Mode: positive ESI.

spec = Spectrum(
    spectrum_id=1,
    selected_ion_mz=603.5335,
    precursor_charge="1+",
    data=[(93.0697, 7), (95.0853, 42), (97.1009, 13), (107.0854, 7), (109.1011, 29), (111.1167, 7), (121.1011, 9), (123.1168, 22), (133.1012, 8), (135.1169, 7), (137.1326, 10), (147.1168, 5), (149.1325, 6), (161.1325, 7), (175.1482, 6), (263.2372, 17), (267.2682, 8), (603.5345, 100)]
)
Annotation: Ion C39H71O4+, likely [M+H-H2O]+ of C39H72O5; structure open. Elutes at 21.1 min.
Peak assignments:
93.0697: C7H9+
95.0853: C7H11+
97.1009: C7H13+
107.0854: C8H11+
109.1011: C8H13+
111.1167: C8H15+
121.1011: C9H13+
123.1168: C9H15+
133.1012: C10H13+
135.1169: C10H15+
137.1326: C10H17+
147.1168: C11H15+
149.1325: C11H17+
161.1325: C12H17+
175.1482: C13H19+
263.2372: C18H31O+
267.2682: C18H35O+
603.5345: C39H71O4+ (precursor)

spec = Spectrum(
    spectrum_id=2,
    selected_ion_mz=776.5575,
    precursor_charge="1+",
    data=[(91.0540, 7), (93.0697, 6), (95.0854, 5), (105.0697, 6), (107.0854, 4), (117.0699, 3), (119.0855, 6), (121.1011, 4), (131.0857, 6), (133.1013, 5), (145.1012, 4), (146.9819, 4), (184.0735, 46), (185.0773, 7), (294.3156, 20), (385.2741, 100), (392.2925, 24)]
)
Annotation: Ion formula C45H79NO7P+; adduct and structure open. Elutes at 21.3 min.
Peak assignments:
91.0540: C7H7+
93.0697: C7H9+
95.0854: C7H11+
105.0697: C8H9+
107.0854: C8H11+
119.0855: C9H11+
131.0857: C10H11+
133.1013: C10H13+
145.1012: C11H13+
184.0735: C5H15NO4P+
294.3156: C20H40N+
385.2741: C25H37O3+
392.2925: C20H43NO4P+

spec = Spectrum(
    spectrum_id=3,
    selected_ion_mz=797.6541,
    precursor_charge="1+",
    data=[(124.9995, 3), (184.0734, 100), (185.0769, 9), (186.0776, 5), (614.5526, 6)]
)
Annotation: [M+H]+ of SM 41:3;O2, C46H89N2O6P. Elutes at 21.3 min.
Peak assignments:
184.0734: C5H15NO4P+

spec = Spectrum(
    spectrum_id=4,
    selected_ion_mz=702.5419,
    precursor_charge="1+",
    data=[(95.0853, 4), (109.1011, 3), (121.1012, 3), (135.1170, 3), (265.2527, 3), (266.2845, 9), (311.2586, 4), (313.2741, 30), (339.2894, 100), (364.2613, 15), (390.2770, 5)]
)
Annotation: Ion C39H77NO7P+, likely [M+H]+ of C39H76NO7P; structure open. Elutes at 21.6 min.
Peak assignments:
266.2845: C18H36N+
311.2586: C19H35O3+
313.2741: C19H37O3+
339.2894: C21H39O3+
364.2613: C18H39NO4P+
390.2770: C20H41NO4P+

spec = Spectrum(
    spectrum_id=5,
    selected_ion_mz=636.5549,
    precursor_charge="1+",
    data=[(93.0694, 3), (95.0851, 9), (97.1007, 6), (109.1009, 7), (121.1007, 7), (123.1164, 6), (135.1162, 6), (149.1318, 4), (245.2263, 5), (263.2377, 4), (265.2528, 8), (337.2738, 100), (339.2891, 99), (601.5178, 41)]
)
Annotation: Fragments are those of a diacylglycerol. Mass fits DG 18:1_18:2, C39H70O5, as [M+NH4]+. Elutes at 22.3 min.
Peak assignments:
95.0851: C7H11+
97.1007: C7H13+
109.1009: C8H13+
121.1007: C9H13+
123.1164: C9H15+
135.1162: C10H15+
149.1318: C11H17+
245.2263: C18H29+
263.2377: C18H31O+
265.2528: C18H33O+
337.2738: C21H37O3+
339.2891: C21H39O3+
601.5178: C39H69O4+ (H2O + NH3 lost)

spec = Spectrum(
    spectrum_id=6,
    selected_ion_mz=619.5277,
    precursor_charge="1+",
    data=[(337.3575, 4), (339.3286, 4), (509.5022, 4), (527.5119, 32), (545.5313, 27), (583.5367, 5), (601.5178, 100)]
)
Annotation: Ion C39H71O5+, likely [M+H]+ of C39H70O5; structure open. Class: Glycerolipids. Elutes at 22.4 min.
Peak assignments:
545.5313: C37H69O2+ (C2H2O3 lost)
601.5178: C39H69O4+ (H2O lost)

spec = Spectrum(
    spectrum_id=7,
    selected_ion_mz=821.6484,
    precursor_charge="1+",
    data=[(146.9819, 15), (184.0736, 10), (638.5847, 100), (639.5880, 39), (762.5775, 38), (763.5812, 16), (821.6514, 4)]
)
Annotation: Ion C46H91N2NaO6P+, likely [M+Na]+ of C46H91N2O6P; structure open. Class: Sphingolipids. Elutes at 22.7 min.
Peak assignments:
146.9819: C2H5NaO4P+
762.5775: C43H82NNaO6P+ (C3H9N lost)
821.6514: C46H91N2NaO6P+ (precursor)

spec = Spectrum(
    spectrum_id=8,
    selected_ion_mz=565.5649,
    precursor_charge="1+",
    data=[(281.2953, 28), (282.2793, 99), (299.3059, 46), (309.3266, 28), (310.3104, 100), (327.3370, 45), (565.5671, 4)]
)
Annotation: Ion formula C36H73N2O2+; adduct and structure open. Elutes at 22.8 min.
Peak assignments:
281.2953: C18H37N2+
282.2793: C18H36NO+
299.3059: C18H39N2O+
309.3266: C20H41N2+
310.3104: C20H40NO+
327.3370: C20H43N2O+
565.5671: C36H73N2O2+ (precursor)

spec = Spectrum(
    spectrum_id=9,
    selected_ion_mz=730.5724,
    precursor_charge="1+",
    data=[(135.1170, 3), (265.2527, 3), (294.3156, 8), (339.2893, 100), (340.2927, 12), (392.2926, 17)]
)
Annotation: Ion formula C41H81NO7P+; adduct and structure open. Elutes at 22.8 min.
Peak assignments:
294.3156: C20H40N+
339.2893: C21H39O3+
392.2926: C20H43NO4P+

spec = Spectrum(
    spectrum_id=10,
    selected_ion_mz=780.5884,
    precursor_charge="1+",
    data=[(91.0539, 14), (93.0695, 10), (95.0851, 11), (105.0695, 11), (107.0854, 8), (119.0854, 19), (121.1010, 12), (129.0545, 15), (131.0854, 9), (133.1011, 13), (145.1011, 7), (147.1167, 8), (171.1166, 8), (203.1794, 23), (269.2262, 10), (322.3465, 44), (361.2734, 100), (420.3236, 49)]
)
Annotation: Ion formula C45H83NO7P+; adduct and structure open. Class: Glycerophospholipids. Elutes at 22.9 min.
Peak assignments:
91.0539: C7H7+
93.0695: C7H9+
95.0851: C7H11+
105.0695: C8H9+
107.0854: C8H11+
119.0854: C9H11+
121.1010: C9H13+
129.0545: C6H9O3+
131.0854: C10H11+
133.1011: C10H13+
145.1011: C11H13+
147.1167: C11H15+
171.1166: C13H15+
203.1794: C15H23+
269.2262: C20H29+
322.3465: C22H44N+
361.2734: C23H37O3+
420.3236: C22H47NO4P+

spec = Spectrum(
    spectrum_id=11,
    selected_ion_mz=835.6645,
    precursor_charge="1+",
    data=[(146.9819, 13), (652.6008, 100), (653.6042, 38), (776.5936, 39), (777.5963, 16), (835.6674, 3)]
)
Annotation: Ion C47H93N2NaO6P+, likely [M+Na]+ of C47H93N2O6P; structure open. Elutes at 23.0 min.
Peak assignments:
146.9819: C2H5NaO4P+
776.5936: C44H84NNaO6P+ (C3H9N lost)
835.6674: C47H93N2NaO6P+ (precursor)

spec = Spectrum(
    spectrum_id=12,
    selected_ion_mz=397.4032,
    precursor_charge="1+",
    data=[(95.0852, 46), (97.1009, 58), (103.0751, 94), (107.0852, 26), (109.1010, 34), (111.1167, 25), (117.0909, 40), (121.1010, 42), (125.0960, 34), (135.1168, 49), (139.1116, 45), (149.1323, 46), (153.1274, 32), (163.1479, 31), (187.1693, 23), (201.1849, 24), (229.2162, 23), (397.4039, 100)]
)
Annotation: Ion formula probably C26H53O2+. Elutes at 23.0 min.
Peak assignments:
95.0852: C7H11+
97.1009: C7H13+
103.0751: C5H11O2+
107.0852: C8H11+
109.1010: C8H13+
111.1167: C8H15+
117.0909: C6H13O2+
121.1010: C9H13+
125.0960: C8H13O+
135.1168: C10H15+
139.1116: C9H15O+
149.1323: C11H17+
153.1274: C10H17O+
163.1479: C12H19+
187.1693: C11H23O2+
201.1849: C12H25O2+
229.2162: C14H29O2+
397.4039: C26H53O2+ (precursor)

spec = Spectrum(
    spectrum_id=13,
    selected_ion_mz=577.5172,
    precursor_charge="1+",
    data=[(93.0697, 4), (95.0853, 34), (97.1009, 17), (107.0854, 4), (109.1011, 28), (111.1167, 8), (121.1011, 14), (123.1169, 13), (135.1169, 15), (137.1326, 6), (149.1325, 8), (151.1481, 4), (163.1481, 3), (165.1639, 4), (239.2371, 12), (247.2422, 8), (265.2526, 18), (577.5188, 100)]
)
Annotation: Ion formula C37H69O4+; adduct and structure open. Elutes at 23.2 min.
Peak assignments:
93.0697: C7H9+
95.0853: C7H11+
97.1009: C7H13+
107.0854: C8H11+
109.1011: C8H13+
111.1167: C8H15+
121.1011: C9H13+
123.1169: C9H15+
135.1169: C10H15+
137.1326: C10H17+
149.1325: C11H17+
151.1481: C11H19+
163.1481: C12H19+
165.1639: C12H21+
239.2371: C16H31O+
247.2422: C18H31+
265.2526: C18H33O+
577.5188: C37H69O4+ (precursor)

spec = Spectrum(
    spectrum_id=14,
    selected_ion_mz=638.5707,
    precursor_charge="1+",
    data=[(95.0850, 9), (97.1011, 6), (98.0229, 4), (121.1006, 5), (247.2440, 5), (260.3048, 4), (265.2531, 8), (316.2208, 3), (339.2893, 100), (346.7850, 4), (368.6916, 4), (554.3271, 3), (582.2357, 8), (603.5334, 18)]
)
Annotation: diacylglycerol; DG 18:1_18:1; C39H72O5; [M+NH4]+. Elutes at 23.2 min.
Peak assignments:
95.0850: C7H11+
97.1011: C7H13+
121.1006: C9H13+
265.2531: C18H33O+
339.2893: C21H39O3+
603.5334: C39H71O4+ (H2O + NH3 lost)

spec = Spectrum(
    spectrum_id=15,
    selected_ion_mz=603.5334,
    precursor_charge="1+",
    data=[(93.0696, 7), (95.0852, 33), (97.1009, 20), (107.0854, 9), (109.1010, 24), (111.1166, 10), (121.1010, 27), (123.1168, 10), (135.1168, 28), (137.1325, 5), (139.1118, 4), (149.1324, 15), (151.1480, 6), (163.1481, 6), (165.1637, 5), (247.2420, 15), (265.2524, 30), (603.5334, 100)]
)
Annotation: Ion formula C39H71O4+; adduct and structure open. Elutes at 23.2 min.
Peak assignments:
93.0696: C7H9+
95.0852: C7H11+
97.1009: C7H13+
107.0854: C8H11+
109.1010: C8H13+
111.1166: C8H15+
121.1010: C9H13+
123.1168: C9H15+
135.1168: C10H15+
137.1325: C10H17+
139.1118: C9H15O+
149.1324: C11H17+
151.1480: C11H19+
163.1481: C12H19+
165.1637: C12H21+
247.2420: C18H31+
265.2524: C18H33O+
603.5334: C39H71O4+ (precursor)

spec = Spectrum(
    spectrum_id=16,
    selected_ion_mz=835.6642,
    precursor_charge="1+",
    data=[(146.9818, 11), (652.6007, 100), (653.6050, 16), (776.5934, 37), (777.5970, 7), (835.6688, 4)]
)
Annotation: [M+Na]+ of SM 42:2;O2, C47H93N2O6P. Elutes at 23.3 min.
Peak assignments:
146.9818: C2H5NaO4P+
776.5934: C44H84NNaO6P+ (C3H9N lost)
835.6688: C47H93N2NaO6P+ (precursor)

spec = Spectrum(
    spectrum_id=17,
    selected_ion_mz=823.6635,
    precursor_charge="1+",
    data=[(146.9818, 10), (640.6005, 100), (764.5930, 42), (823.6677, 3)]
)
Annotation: Ion C46H93N2NaO6P+, likely [M+Na]+ of C46H93N2O6P; structure open. Elutes at 23.7 min.
Peak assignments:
146.9818: C2H5NaO4P+
764.5930: C43H84NNaO6P+ (C3H9N lost)
823.6677: C46H93N2NaO6P+ (precursor)

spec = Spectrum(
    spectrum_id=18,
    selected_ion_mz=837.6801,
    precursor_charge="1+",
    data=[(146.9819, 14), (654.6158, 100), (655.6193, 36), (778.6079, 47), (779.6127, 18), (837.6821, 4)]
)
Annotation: Ion C47H95N2NaO6P+, likely [M+Na]+ of C47H95N2O6P; structure open. Elutes at 23.9 min.
Peak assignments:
146.9819: C2H5NaO4P+
778.6079: C44H86NNaO6P+ (C3H9N lost)
837.6821: C47H95N2NaO6P+ (precursor)

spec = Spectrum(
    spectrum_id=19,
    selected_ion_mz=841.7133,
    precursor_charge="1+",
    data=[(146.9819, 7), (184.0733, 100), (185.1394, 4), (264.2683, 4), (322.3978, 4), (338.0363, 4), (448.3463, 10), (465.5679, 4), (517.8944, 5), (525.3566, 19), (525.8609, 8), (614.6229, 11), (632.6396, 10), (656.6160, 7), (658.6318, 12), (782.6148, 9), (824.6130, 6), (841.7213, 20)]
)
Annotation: [M+H]+ of SM 44:2;O2, C49H97N2O6P. Elutes at 24.0 min.
Peak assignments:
184.0733: C5H15NO4P+
264.2683: C18H34N+
614.6229: C42H80NO+
841.7213: C49H98N2O6P+ (precursor)

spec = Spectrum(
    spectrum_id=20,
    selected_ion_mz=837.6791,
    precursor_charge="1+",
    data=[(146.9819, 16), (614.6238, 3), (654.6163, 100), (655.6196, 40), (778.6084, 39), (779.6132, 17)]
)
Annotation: Ion C47H95N2NaO6P+, likely [M+Na]+ of C47H95N2O6P; structure open. Elutes at 24.0 min.
Peak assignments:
146.9819: C2H5NaO4P+
778.6084: C44H86NNaO6P+ (C3H9N lost)

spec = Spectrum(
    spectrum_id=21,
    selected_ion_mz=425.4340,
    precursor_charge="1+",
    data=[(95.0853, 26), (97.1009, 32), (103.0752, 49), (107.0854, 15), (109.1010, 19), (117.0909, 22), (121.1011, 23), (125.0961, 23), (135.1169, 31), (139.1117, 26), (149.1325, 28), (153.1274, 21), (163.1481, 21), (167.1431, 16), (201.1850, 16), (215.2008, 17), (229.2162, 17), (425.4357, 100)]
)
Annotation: Ion formula C28H57O2+; adduct and structure open. Elutes at 24.1 min.
Peak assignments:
95.0853: C7H11+
97.1009: C7H13+
103.0752: C5H11O2+
107.0854: C8H11+
109.1010: C8H13+
117.0909: C6H13O2+
121.1011: C9H13+
125.0961: C8H13O+
135.1169: C10H15+
139.1117: C9H15O+
149.1325: C11H17+
153.1274: C10H17O+
163.1481: C12H19+
167.1431: C11H19O+
201.1850: C12H25O2+
215.2008: C13H27O2+
229.2162: C14H29O2+
425.4357: C28H57O2+ (precursor)

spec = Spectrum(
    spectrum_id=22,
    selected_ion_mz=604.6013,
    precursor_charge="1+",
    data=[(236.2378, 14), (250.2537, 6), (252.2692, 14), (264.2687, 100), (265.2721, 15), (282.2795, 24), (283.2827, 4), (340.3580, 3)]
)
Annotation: Head-group and chain ions give ceramide: Cer 18:1;O2/22:0, C40H79NO3, [M+H-H2O]+. Elutes at 24.3 min.
Peak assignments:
236.2378: C16H30N+
250.2537: C17H32N+
252.2692: C17H34N+
264.2687: C18H34N+
282.2795: C18H36NO+

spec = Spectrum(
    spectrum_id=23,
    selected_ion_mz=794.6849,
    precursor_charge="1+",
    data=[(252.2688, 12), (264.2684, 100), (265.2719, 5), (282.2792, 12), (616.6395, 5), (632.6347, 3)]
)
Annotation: Ion C48H92NO7+, likely [M+H-H2O]+ of C48H93NO8; structure open. Elutes at 24.3 min.
Peak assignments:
252.2688: C17H34N+
264.2684: C18H34N+
282.2792: C18H36NO+
616.6395: C42H82NO+

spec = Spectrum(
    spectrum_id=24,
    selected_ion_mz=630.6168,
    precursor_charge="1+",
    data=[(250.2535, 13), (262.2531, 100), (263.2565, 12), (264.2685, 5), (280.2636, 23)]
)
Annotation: Ion formula C42H80NO2+; adduct and structure open. Class: Fatty Acyls. Elutes at 24.4 min.
Peak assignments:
250.2535: C17H32N+
262.2531: C18H32N+
264.2685: C18H34N+
280.2636: C18H34NO+

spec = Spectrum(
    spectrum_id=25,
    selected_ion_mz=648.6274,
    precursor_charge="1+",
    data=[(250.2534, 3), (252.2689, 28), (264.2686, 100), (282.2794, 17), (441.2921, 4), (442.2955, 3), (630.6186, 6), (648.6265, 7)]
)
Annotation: Cer 18:1;O2/24:1, C42H81NO3, [M+H]+; ceramide by its class-specific fragments. Elutes at 24.8 min.
Peak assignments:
252.2689: C17H34N+
264.2686: C18H34N+
282.2794: C18H36NO+
630.6186: C42H80NO2+ (H2O lost)
648.6265: C42H82NO3+ (precursor)

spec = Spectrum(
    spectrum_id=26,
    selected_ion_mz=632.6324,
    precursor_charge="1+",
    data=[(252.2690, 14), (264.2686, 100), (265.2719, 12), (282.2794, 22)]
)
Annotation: [M+H-H2O]+ of Cer 18:1;O2/24:0, C42H83NO3 (rule-based lipid annotation). Double-bond positions are not determined. Elutes at 25.2 min.
Peak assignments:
252.2690: C17H34N+
264.2686: C18H34N+
282.2794: C18H36NO+

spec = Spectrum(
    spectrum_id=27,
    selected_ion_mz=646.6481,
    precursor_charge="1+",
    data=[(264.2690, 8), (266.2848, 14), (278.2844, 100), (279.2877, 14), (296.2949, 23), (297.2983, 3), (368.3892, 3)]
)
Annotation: Ion formula C43H84NO2+; adduct and structure open. Elutes at 25.3 min.
Peak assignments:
264.2690: C18H34N+
266.2848: C18H36N+
278.2844: C19H36N+
296.2949: C19H38NO+

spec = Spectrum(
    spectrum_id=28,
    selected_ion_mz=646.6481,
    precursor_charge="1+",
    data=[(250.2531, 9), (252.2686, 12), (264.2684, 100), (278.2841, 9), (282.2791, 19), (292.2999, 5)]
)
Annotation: Cer 18:1;O2/25:0, C43H85NO3, [M+H-H2O]+; ceramide by its class-specific fragments. Elutes at 25.6 min.
Peak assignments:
250.2531: C17H32N+
252.2686: C17H34N+
264.2684: C18H34N+
278.2841: C19H36N+
282.2791: C18H36NO+
292.2999: C20H38N+

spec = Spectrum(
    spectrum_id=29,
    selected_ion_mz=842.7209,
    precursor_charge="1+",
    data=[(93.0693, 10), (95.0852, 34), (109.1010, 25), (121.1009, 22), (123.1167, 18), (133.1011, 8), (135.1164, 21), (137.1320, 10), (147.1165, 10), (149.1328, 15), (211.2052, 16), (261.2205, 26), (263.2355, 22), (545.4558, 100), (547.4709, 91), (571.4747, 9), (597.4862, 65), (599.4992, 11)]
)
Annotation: Level 3: TG 50:5 | C53H92O6 | [M+NH4]+. Elutes at 26.2 min.
Peak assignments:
93.0693: C7H9+
95.0852: C7H11+
109.1010: C8H13+
121.1009: C9H13+
123.1167: C9H15+
133.1011: C10H13+
135.1164: C10H15+
137.1320: C10H17+
147.1165: C11H15+
149.1328: C11H17+
211.2052: C14H27O+
261.2205: C18H29O+
545.4558: C35H61O4+
547.4709: C35H63O4+
597.4862: C39H65O4+

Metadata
Organism or sample type: Homo sapiens
Study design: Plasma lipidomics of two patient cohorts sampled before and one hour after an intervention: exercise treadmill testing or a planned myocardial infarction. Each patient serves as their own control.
Extract: modified Folch chloroform/methanol
Method: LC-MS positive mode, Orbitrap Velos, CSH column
Material: plasma
Project: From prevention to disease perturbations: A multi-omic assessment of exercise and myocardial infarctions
